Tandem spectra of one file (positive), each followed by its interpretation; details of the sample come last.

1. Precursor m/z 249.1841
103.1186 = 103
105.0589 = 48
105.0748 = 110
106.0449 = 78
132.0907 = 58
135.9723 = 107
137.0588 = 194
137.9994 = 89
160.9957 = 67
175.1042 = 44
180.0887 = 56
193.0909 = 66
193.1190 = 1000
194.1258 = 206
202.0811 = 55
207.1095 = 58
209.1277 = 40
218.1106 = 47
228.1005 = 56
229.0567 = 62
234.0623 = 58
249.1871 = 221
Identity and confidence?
No annotation. tR 365 s.

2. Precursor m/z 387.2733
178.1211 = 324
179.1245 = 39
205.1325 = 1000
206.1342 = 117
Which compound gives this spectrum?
Ion formula C20H36N4NaO2+; adduct and structure open. Estimated probability 0.98. tR 211 s.
Peaks: 178.1211 C9H17NNaO+

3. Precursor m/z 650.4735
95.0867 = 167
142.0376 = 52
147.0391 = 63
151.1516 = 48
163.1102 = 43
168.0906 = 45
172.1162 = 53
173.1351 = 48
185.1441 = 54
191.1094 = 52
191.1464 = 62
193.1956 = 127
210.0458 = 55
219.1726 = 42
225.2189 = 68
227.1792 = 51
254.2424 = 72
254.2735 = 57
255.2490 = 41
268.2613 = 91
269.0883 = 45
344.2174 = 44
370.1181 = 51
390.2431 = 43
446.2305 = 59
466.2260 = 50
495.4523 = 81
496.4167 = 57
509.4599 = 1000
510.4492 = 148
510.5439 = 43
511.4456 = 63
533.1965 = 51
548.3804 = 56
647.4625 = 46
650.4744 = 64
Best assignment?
Fragments are those of a phosphatidylethanolamine. Mass fits PE 29:0, C34H68NO8P, as [M+H]+. tR 542 s.
Peaks: 95.0867 C7H11+; 193.1956 C14H25+; 227.1792 C17H23+; 344.2174 C14H35NO6P+; 390.2431 C19H37NO5P+; 509.4599 C32H61O4+; 510.4492 C31H60NO4+; 650.4744 C34H69NO8P+ (precursor)

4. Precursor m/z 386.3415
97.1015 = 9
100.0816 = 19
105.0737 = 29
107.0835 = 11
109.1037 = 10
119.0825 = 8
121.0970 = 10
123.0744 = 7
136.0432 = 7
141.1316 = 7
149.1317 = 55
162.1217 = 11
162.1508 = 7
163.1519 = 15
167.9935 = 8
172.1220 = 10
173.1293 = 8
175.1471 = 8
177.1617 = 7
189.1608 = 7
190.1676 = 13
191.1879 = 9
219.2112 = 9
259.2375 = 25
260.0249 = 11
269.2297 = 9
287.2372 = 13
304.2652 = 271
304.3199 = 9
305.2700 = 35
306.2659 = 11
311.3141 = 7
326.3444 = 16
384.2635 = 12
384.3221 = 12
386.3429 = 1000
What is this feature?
Ion formula C26H44NO+; adduct and structure open. Estimated probability 0.92. tR 494 s.
Peaks: 149.1317 C11H17+; 287.2372 C20H31O+; 304.2652 C20H34NO+; 386.3429 C26H44NO+ (precursor)
Chance of each structure for C26H43NO [M+H]+: CC(C)CCCC(C)C1CCC2C3CCC4NC(=O)C=CC4(C)C3CCC12C, p=7%; C=C1CCC2C(CC)(CCC3C(C)(C(=O)NC4CCCCC4)CCCC23C)C1, p=6%; C=CC1(C)CCC2C(CCC3C(C)(C(=O)NC4CCCCC4)CCCC23C)C1, p=4%; something else, p=83%

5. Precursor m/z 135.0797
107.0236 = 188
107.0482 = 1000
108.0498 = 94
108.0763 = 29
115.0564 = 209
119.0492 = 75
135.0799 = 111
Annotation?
Ion formula C9H11O+; adduct and structure open. Estimated probability 0.98. tR 419 s.
Peaks: 107.0482 C7H7O+; 119.0492 C8H7O+; 135.0799 C9H11O+ (precursor)
Chance of each structure for C9H10O [M+H]+: anol, CC=Cc1ccc(O)cc1, p=33%; 2-allylphenol, C=CCc1ccccc1O, p=3%; something else, p=64%

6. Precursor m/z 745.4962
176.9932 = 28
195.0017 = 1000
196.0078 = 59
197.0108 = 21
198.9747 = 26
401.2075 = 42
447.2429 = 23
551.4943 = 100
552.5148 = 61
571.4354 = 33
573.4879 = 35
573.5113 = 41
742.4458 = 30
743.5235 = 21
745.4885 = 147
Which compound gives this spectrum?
C38H75NaO10P+; most likely C38H75O10P as [M+Na]+. No structure assigned. Estimated probability 0.91. tR 727 s.
Peaks: 195.0017 C3H9NaO6P+

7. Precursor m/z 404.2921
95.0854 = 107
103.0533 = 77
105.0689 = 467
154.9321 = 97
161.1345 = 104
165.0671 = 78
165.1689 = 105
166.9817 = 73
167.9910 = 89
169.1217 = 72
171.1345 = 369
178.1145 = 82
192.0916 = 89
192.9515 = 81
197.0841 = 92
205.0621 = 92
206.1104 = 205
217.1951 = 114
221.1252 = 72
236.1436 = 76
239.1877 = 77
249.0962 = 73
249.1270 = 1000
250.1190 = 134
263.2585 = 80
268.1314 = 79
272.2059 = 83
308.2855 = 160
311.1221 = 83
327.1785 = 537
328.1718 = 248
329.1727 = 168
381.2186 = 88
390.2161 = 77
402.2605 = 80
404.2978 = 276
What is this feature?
C26H39NNaO+; most likely C26H39NO as [M+Na]+. No structure assigned. This ion alone may not settle the call. Estimated probability 0.92. tR 454 s.
Peaks: 95.0854 C7H11+; 103.0533 C8H7+; 105.0689 C8H9+; 205.0621 C13H10NaO+; 206.1104 C16H14+•; 217.1951 C16H25+; 236.1436 C17H18N+; 249.1270 C16H18NaO+; 250.1190 C15H17NNaO+

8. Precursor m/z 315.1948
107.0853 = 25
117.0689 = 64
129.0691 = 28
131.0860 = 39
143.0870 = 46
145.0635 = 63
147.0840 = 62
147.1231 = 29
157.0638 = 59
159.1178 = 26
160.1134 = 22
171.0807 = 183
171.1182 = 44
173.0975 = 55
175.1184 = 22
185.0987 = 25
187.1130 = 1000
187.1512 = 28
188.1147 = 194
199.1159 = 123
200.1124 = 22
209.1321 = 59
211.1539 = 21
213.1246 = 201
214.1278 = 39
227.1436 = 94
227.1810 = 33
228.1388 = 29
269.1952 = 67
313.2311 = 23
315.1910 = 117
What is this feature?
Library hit: 1,4a-dimethyl-9-oxo-7-propan-2-yl-3,4,10,10a-tetrahydro-2H-phenanthrene-1-carboxylic acid; C20H26O3; [M+H]+; CC(C)c1ccc2c(c1)C(=O)CC1C(C)(C(=O)O)CCCC21C. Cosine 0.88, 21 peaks. tR 352 s.
Peaks: 107.0853 C8H11+; 117.0689 C9H9+; 129.0691 C10H9+; 131.0860 C10H11+; 157.0638 C11H9O+; 159.1178 C12H15+; 171.0807 C12H11O+; 171.1182 C13H15+; 173.0975 C12H13O+; 187.1130 C13H15O+; 209.1321 C16H17+; 227.1436 C16H19O+; 227.1810 C17H23+

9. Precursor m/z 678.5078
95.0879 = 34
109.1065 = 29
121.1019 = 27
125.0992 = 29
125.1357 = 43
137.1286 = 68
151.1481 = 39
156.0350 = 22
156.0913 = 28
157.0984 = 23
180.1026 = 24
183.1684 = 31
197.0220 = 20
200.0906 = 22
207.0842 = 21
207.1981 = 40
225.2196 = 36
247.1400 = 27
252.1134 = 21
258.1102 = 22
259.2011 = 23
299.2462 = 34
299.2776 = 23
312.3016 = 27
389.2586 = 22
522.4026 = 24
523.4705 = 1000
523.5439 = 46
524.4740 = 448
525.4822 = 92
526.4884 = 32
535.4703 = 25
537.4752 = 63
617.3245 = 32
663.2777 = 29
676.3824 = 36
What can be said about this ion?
Ion formula C36H73NO8P+; adduct and structure open. Estimated probability 0.98. tR 438 s.
Peaks: 523.4705 C33H63O4+; 523.5439 C35H71O2+

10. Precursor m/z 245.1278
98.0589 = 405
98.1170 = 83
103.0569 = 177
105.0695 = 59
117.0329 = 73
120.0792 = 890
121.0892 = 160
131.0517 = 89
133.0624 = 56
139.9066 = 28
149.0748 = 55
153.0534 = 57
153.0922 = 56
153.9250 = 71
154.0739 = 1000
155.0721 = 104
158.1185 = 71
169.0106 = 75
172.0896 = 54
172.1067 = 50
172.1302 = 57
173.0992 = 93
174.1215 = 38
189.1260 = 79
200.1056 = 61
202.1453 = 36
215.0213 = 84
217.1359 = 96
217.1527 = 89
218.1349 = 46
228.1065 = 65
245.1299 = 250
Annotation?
C14H17N2O2+; most likely C14H16N2O2 as [M+H]+. No structure assigned. Estimated probability 0.92. tR 186 s.
Peaks: 98.0589 C5H8NO+; 105.0695 C8H9+; 117.0329 C8H5O+; 121.0892 C8H11N+•; 153.0922 C9H13O2+; 154.0739 C7H10N2O2+•; 155.0721 C11H9N+•; 200.1056 C13H14NO+; 245.1299 C14H17N2O2+ (precursor)
Chance of each structure for C14H16N2O2 [M+H]+: cyclo(L-Phe-D-Pro), O=C1NC(Cc2ccccc2)C(=O)N2CCCC12, p=25%; something else, p=75%

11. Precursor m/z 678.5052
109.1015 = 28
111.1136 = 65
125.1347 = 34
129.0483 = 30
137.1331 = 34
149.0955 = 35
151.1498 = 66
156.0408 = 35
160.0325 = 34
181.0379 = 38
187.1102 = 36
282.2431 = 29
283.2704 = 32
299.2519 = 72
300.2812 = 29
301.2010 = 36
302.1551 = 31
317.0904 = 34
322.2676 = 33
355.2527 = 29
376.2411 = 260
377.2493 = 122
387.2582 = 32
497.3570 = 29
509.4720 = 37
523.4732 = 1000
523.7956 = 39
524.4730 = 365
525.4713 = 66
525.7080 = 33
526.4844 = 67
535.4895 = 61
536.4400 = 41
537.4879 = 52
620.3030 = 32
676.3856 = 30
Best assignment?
Ion formula C36H73NO8P+; adduct and structure open. Class: Glycerophospholipids. Estimated probability 0.99. tR 414 s.
Peaks: 523.4732 C33H63O4+; 526.4844 C32H64NO4+; 536.4400 C29H63NO5P+; 537.4879 C34H65O4+

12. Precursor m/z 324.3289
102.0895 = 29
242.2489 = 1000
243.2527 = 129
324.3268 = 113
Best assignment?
C21H42NO+; most likely C21H41NO as [M+H]+. No structure assigned. Estimated probability 0.99. tR 479 s.
Peaks: 242.2489 C15H32NO+; 324.3268 C21H42NO+ (precursor)
Chance of each structure for C21H41NO [M+H]+: CCCCCCCCCCCCCCC(=O)NC1CCCCC1 (in silico), p=23%; something else, p=77%

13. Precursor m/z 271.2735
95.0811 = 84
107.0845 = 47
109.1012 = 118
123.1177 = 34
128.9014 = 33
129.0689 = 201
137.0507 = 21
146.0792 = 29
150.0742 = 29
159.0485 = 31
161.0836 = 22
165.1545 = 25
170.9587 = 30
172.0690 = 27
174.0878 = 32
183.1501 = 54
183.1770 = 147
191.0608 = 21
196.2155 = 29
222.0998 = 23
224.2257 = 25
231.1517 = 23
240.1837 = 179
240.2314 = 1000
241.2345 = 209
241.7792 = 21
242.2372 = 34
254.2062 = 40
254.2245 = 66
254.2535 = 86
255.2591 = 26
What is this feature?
C16H35N2O+; most likely C16H34N2O as [M+H]+. No structure assigned. Estimated probability 0.96. tR 293 s.
Peaks: 107.0845 C8H11+; 109.1012 C8H13+; 240.2314 C15H30NO+

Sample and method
Organism or sample type: Trachymyrmex septentrionalis fungus garden (with Leucoagaricus fungus)
Instrument: maXis
Material: fungus garden
Health: healthy
Method: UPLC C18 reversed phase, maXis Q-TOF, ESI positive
Setting: North Carolina (colony collection site)
Extract: dichloromethane-methanol 2:1
Latitude and longitude as deposited: 34.68 N, 78.60 W
Data set: Fungus-growing T. septentrionalis Gardens Extracts LC-MS/MS
Accession: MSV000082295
